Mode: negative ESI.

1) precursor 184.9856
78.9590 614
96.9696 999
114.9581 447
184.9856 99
Ion C3H6O7P-, likely [M-H]- of C3H7O7P; structure open. Estimated probability 0.97. RT = 5.8 min Collision energy 30.
Chance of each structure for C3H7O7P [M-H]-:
3-phosphoglyceric acid, O=C(O)C(O)COP(=O)(O)O, p=0.25
2-phosphoglyceric acid, O=C(O)C(CO)OP(=O)(O)O, p=0.22
phosphono 2,3-dihydroxypropanoate, O=C(OP(=O)(O)O)C(O)CO, p=0.07
something else, p=0.46
Peaks:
78.9590 O3P-
96.9696 H2O4P- (loss of C3H4O3)
184.9856 C3H6O7P- precursor

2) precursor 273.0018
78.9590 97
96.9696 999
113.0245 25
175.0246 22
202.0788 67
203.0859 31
Composition C6H10O10P-; not identified further. Likely class: Organooxygen compounds. Estimated probability 1.00. RT = 5.8 min Collision energy 30.
Peaks:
78.9590 O3P-
96.9696 H2O4P-

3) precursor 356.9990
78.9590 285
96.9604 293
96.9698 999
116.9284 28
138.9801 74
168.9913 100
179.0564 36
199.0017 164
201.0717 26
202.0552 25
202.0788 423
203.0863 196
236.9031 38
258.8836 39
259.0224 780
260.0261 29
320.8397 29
Composition C6H15O13P2-; not identified further. Estimated probability 0.99. RT = 5.8 min Collision energy 30.
Peaks:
78.9590 O3P-
96.9698 H2O4P-
138.9801 C2H4O5P-
168.9913 C3H6O6P-
199.0017 C4H8O7P-
259.0224 C6H12O9P- (loss of H3PO4)

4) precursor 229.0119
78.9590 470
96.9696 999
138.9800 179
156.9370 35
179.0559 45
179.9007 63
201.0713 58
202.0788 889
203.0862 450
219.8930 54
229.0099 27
Composition C5H10O8P-; not identified further. Likely class: Organooxygen compounds. Estimated probability 1.00. RT = 5.8 min Collision energy 30.
Peaks:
78.9590 O3P-
96.9696 H2O4P-
138.9800 C2H4O5P- (loss of C3H6O3)
229.0099 C5H10O8P- precursor

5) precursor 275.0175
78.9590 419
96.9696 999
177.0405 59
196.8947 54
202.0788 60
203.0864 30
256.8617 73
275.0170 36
Level 2: 6-phosphogluconic acid | C6H13O10P | [M-H]- | O=C(O)C(O)C(O)C(O)C(O)COP(=O)(O)O. Belongs to Organic oxygen compounds / Organooxygen compounds. RT = 5.8 min Collision energy 30.
Peaks:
78.9590 O3P- metaphosphate
96.9696 H2O4P- dihydrogen phosphate
177.0405 C6H9O6- (piece *CC(O)C(O)C(O)C(O)C(=O)O)
275.0170 C6H12O10P- precursor

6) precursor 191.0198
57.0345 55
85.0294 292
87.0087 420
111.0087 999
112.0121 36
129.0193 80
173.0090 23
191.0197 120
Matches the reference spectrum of Citric acid. Formula C6H8O7, ion [M-H]-, structure O=C(O)CC(O)(CC(=O)O)C(=O)O. (Organic acids and derivatives > Carboxylic acids and derivatives). RT = 5.9 min Collision energy 30.
Peaks:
57.0345 C3H5O-
85.0294 C4H5O2-
87.0087 C3H3O3-
111.0087 C5H3O3- (loss of CH4O4)
129.0193 C5H5O4- (loss of CH2O3)
173.0090 C6H5O6- (loss of H2O)
191.0197 C6H7O7- precursor

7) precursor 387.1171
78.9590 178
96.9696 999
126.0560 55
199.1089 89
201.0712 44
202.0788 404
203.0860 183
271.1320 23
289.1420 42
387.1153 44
Ion C12H24N2O10P-, likely [M-H]- of C12H25N2O10P; structure open. Estimated probability 0.93. RT = 6.1 min Collision energy 30.
Peaks:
78.9590 O3P-
96.9696 H2O4P-
126.0560 C6H8NO2-
199.1089 C9H15N2O3-
387.1153 C12H24N2O10P- precursor

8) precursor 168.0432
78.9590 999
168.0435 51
Ion C4H11NO4P-, likely [M-H]- of C4H12NO4P; structure open. Likely class: Organic phosphoric acids and derivatives. Estimated probability 1.00. RT = 6.1 min Collision energy 30.
Chance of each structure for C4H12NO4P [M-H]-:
Demanyl phosphate, CN(C)CCOP(=O)(O)O, p=0.46
2-(ethylamino)ethyl dihydrogen phosphate, CCNCCOP(=O)(O)O, p=0.09
(2-amino-2-methylpropyl) dihydrogen phosphate, CC(C)(N)COP(=O)(O)O, p=0.03
something else, p=0.42
Peaks:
78.9590 O3P- (loss of C4H11NO)
168.0435 C4H11NO4P- precursor

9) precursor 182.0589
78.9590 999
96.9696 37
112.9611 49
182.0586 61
Ion C5H13NO4P-, likely [M-H]- of C5H14NO4P; structure open. Likely class: Organic phosphoric acids and derivatives. Estimated probability 0.93. RT = 6.2 min Collision energy 30.
Peaks:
78.9590 O3P-
182.0586 C5H13NO4P- precursor

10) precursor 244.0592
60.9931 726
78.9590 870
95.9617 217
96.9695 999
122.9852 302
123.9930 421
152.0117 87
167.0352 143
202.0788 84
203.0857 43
The ion is best explained as C6H15NO7P-. RT = 6.2 min Collision energy 30.
Peaks:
60.9931 CHO3-
78.9590 O3P-
96.9695 H2O4P-
122.9852 C2H4O4P-
152.0117 C3H7NO4P- (loss of C3H8O3)

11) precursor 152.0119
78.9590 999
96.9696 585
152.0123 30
Ion C3H7NO4P-, likely [M-H]- of C3H8NO4P; structure open. Estimated probability 0.87. RT = 6.2 min Collision energy 30.
Peaks:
78.9590 O3P- (loss of C3H7NO)
96.9696 H2O4P- (loss of C3H5N)
152.0123 C3H7NO4P- precursor

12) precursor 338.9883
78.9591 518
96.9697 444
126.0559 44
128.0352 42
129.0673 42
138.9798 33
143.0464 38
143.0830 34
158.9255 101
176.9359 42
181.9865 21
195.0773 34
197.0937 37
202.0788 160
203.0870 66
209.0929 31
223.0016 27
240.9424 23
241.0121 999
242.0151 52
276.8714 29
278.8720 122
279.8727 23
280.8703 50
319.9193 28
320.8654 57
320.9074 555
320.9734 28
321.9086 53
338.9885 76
Composition C6H13O12P2-; not identified further. Estimated probability 0.99. RT = 6.5 min Collision energy 30.
Peaks:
78.9591 O3P-
96.9697 H2O4P-
241.0121 C6H10O8P- (loss of H3PO4)
338.9885 C6H13O12P2- precursor

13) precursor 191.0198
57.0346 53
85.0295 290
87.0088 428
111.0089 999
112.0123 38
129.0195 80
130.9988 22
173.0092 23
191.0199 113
[M-H]- of Citric acid (C6H8O7); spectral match. O=C(O)CC(O)(CC(=O)O)C(=O)O. (Organic acids and derivatives / Carboxylic acids and derivatives). RT = 6.5 min Collision energy 30.
Peaks:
57.0346 C3H5O-
85.0295 C4H5O2-
87.0088 C3H3O3-
111.0089 C5H3O3- (loss of CH4O4)
129.0195 C5H5O4- (loss of CH2O3)
130.9988 C4H3O5- (piece *C(O)(CC(=O)O)C(=O)O)
173.0092 C6H5O6- (loss of H2O)
191.0199 C6H7O7- precursor

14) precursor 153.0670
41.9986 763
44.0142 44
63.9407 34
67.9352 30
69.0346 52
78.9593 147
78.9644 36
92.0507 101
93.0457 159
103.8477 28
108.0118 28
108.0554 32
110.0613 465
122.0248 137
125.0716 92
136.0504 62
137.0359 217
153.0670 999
Composition C7H9N2O2-; not identified further. Estimated probability 1.00. RT = 6.9 min Collision energy 30.
Peaks:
41.9986 CNO-
44.0142 CH2NO-
69.0346 C4H5O- (loss of C3H4N2O)
92.0507 C6H6N- (loss of CH3NO2)
93.0457 C5H5N2- (loss of C2H4O2)
110.0613 C6H8NO- (loss of HNCO)
122.0248 C6H4NO2- (loss of CH5N)
125.0716 C6H9N2O- (loss of CO)
137.0359 C6H5N2O2- (loss of CH4)
153.0670 C7H9N2O2- precursor

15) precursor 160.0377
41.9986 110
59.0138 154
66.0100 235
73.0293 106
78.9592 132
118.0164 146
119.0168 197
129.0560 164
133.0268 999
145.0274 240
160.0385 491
Ion C5H2N7-, likely [M-H]- of C5H3N7; structure open. Estimated probability 0.90. RT = 8.0 min Collision energy 30.
Chance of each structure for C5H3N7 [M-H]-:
N#CNc1nc(N)nc(C#N)n1 (in silico), p=0.06
[4-(cyanoamino)-1,3,5-triazin-2-yl]cyanamide, N#CNc1ncnc(NC#N)n1, p=0.06
something else, p=0.88

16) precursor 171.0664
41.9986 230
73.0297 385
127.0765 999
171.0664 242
Ion C8H11O4-, likely [M-H]- of C8H12O4; structure open. Estimated probability 0.98. RT = 8.2 min Collision energy 30.
Chance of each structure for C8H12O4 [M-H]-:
2,5-dimethylhex-2-enedioic acid, CC(=CCC(C)C(=O)O)C(=O)O, p=0.05
3,5-dimethylhex-2-enedioic acid, CC(=CC(=O)O)CC(C)C(=O)O, p=0.05
something else, p=0.90
Peaks:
73.0297 C3H5O2- (loss of C5H6O2)
127.0765 C7H11O2- (loss of CO2)
171.0664 C8H11O4- precursor

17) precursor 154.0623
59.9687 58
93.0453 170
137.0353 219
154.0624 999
Composition C6H8N3O2-; not identified further. Likely class: Carboxylic acids and derivatives. Estimated probability 1.00. RT = 8.5 min Collision energy 30.
Peaks:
93.0453 C5H5N2- (loss of CH3NO2)
137.0353 C6H5N2O2- (loss of NH3)
154.0624 C6H8N3O2- precursor

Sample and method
Mass spectrometer: Thermo Orbitrap Exploris 120
Run details: run type: pooled QC; material: Tumor cells; chromatography: HILIC; ACQUITY UPLC BEH Amide (150 x 2.1 mm, 1.7 μm)
Study: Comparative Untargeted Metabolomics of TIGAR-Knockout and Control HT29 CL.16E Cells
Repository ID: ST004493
